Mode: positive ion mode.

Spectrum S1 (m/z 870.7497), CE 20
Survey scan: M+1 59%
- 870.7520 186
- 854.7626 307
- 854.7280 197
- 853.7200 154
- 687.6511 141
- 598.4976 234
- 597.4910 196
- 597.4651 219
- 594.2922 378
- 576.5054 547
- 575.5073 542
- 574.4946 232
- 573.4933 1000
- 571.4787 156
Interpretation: Composition C55H100NO6+; not identified further. Class: Glycerolipids. Elutes at 8.0 min.
Annotated peaks: 575.5073 C37H67O4+; 597.4910 C39H65O4+; 598.4976 C39H66O4+•; 687.6511 C42H87O6+ (C13H13N lost); 854.7280 C54H96NO6+ (CH4 lost); 870.7520 C55H100NO6+ precursor

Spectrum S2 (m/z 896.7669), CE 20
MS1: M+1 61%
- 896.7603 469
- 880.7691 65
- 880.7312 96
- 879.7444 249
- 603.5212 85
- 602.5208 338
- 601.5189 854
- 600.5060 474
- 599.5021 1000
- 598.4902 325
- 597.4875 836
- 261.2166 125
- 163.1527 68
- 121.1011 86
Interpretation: [M+NH4]+ of TG 54:6, C57H98O6 (rule-based lipid annotation). Only the total of carbons and double bonds is known. Elutes at 8.0 min.
Annotated peaks: 121.1011 C9H13+; 597.4875 C39H65O4+; 599.5021 C39H67O4+; 601.5189 C39H69O4+; 879.7444 C57H99O6+ (NH3 lost); 896.7603 C57H102NO6+ precursor

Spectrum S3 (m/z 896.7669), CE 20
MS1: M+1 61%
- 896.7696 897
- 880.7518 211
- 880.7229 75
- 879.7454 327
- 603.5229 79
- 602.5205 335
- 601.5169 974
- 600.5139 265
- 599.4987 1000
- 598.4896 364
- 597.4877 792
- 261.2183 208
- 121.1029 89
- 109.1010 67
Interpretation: Lipid: TG 54:6 (C57H98O6, [M+NH4]+). Sum composition; the individual chains are not resolved. Elutes at 8.0 min.
Annotated peaks: 109.1010 C8H13+; 597.4877 C39H65O4+; 600.5139 C39H68O4+•; 601.5169 C39H69O4+; 879.7454 C57H99O6+ (NH3 lost); 880.7518 C57H100O6+•; 896.7696 C57H102NO6+ precursor

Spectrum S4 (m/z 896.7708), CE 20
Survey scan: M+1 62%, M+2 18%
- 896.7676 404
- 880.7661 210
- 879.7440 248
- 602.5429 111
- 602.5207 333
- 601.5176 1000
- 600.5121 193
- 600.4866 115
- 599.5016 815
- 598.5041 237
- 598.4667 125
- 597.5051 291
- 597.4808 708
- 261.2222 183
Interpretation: Composition C57H102NO6+; not identified further. Class: Glycerolipids. Elutes at 8.0 min.
Annotated peaks: 261.2222 C18H29O+; 597.5051 C36H69O6+; 598.5041 C35H68NO6+; 599.5016 C39H67O4+; 600.5121 C39H68O4+•; 601.5176 C39H69O4+; 602.5429 C43H70O+•; 879.7440 C57H99O6+ (NH3 lost); 896.7676 C57H102NO6+ precursor

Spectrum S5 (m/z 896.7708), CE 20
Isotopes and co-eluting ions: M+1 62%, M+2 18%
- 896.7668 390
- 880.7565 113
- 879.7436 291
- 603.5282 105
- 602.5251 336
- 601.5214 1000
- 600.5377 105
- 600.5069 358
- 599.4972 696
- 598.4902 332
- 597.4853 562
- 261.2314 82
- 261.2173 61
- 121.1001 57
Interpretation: [M+NH4]+ of TG 54:6, C57H98O6 (rule-based lipid annotation). Only the total of carbons and double bonds is known. Elutes at 8.0 min.
Annotated peaks: 597.4853 C39H65O4+; 600.5377 C39H70NO3+; 601.5214 C39H69O4+; 879.7436 C57H99O6+ (NH3 lost); 880.7565 C57H100O6+•; 896.7668 C57H102NO6+ precursor

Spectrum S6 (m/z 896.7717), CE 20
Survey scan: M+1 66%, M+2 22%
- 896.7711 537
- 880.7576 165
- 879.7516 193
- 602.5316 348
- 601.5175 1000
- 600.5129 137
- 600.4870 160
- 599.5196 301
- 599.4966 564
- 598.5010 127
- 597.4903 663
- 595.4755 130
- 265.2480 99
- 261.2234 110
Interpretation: Composition C57H102NO6+; not identified further. Class: Glycerolipids. Elutes at 8.0 min.
Annotated peaks: 595.4755 C39H63O4+; 597.4903 C39H65O4+; 598.5010 C35H68NO6+; 600.5129 C39H68O4+•; 601.5175 C39H69O4+; 602.5316 C35H72NO6+; 880.7576 C57H100O6+•; 896.7711 C57H102NO6+ precursor

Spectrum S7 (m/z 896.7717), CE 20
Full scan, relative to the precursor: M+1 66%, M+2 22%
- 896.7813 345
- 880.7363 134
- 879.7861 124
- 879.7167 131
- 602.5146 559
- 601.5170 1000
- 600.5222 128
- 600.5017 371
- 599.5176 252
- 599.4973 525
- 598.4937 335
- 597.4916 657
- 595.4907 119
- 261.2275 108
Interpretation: Composition C57H102NO6+; not identified further. Class: Glycerolipids. Elutes at 8.0 min.
Annotated peaks: 595.4907 C36H67O6+; 597.4916 C39H65O4+; 598.4937 C39H66O4+•; 600.5017 C38H66NO4+; 600.5222 C35H70NO6+; 601.5170 C39H69O4+; 602.5146 C38H68NO4+; 880.7363 C56H98NO6+ (CH4 lost)

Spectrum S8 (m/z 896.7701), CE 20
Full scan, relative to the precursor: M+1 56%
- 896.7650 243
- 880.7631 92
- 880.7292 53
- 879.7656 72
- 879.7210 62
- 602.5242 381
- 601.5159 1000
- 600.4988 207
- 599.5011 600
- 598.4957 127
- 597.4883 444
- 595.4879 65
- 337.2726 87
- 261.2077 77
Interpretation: Composition C57H102NO6+; not identified further. Class: Glycerolipids. Elutes at 8.1 min.
Annotated peaks: 261.2077 C14H29O4+; 337.2726 C21H37O3+; 597.4883 C39H65O4+; 598.4957 C39H66O4+•; 599.5011 C39H67O4+; 600.4988 C38H66NO4+; 601.5159 C39H69O4+; 602.5242 C39H70O4+•; 896.7650 C57H102NO6+ precursor

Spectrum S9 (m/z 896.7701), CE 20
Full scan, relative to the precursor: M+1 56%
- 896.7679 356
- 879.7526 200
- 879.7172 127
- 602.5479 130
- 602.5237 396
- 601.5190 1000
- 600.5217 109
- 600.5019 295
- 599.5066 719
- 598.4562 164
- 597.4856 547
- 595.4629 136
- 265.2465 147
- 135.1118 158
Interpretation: Composition C57H102NO6+; not identified further. Class: Glycerolipids. Elutes at 8.1 min.
Annotated peaks: 595.4629 C38H61NO4+•; 597.4856 C39H65O4+; 598.4562 C38H62O5+•; 599.5066 C39H67O4+; 600.5019 C38H66NO4+; 600.5217 C35H70NO6+; 601.5190 C39H69O4+; 896.7679 C57H102NO6+ precursor

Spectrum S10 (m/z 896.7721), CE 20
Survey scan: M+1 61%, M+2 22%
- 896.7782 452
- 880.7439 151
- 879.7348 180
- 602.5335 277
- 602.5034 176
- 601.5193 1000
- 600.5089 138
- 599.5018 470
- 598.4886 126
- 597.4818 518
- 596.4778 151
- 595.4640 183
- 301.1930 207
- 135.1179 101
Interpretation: Composition C57H102NO6+; not identified further. Class: Glycerolipids. Elutes at 8.1 min.
Annotated peaks: 135.1179 C10H15+; 596.4778 C39H64O4+•; 599.5018 C39H67O4+; 600.5089 C39H68O4+•; 601.5193 C39H69O4+; 602.5335 C35H72NO6+; 880.7439 C56H98NO6+ (CH4 lost); 896.7782 C57H102NO6+ precursor

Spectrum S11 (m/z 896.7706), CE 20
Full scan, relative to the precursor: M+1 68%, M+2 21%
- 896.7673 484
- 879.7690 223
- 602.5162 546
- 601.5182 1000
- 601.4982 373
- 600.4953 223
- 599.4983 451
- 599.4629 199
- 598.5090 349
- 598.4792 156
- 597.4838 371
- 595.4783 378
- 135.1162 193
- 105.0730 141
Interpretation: Composition C57H102NO6+; not identified further. Class: Glycerolipids. Elutes at 8.1 min.
Annotated peaks: 135.1162 C10H15+; 595.4783 C35H65NO6+•; 597.4838 C39H65O4+; 598.4792 C38H64NO4+; 599.4629 C38H63O5+; 600.4953 C38H66NO4+; 601.5182 C39H69O4+; 602.5162 C38H68NO4+; 879.7690 C57H101NO5+•; 896.7673 C57H102NO6+ precursor

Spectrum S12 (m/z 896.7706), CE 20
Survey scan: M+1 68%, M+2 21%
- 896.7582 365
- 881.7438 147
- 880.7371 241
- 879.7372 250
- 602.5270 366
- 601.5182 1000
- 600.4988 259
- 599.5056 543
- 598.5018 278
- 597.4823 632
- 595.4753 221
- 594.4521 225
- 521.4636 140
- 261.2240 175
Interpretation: Composition C57H102NO6+; not identified further. Class: Glycerolipids. Elutes at 8.1 min.
Annotated peaks: 595.4753 C39H63O4+; 598.5018 C35H68NO6+; 599.5056 C39H67O4+; 600.4988 C38H66NO4+; 601.5182 C39H69O4+; 602.5270 C39H70O4+•; 880.7371 C56H98NO6+ (CH4 lost); 881.7438 C56H99NO6+•

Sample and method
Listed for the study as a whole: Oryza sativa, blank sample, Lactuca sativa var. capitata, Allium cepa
Mass spectrometer: Waters Xevo G2 Q-Tof
Sample metadata: organism: Cucurbita maxima; tissue: fruit storage parenchyma(fruit flesh)
Dataset: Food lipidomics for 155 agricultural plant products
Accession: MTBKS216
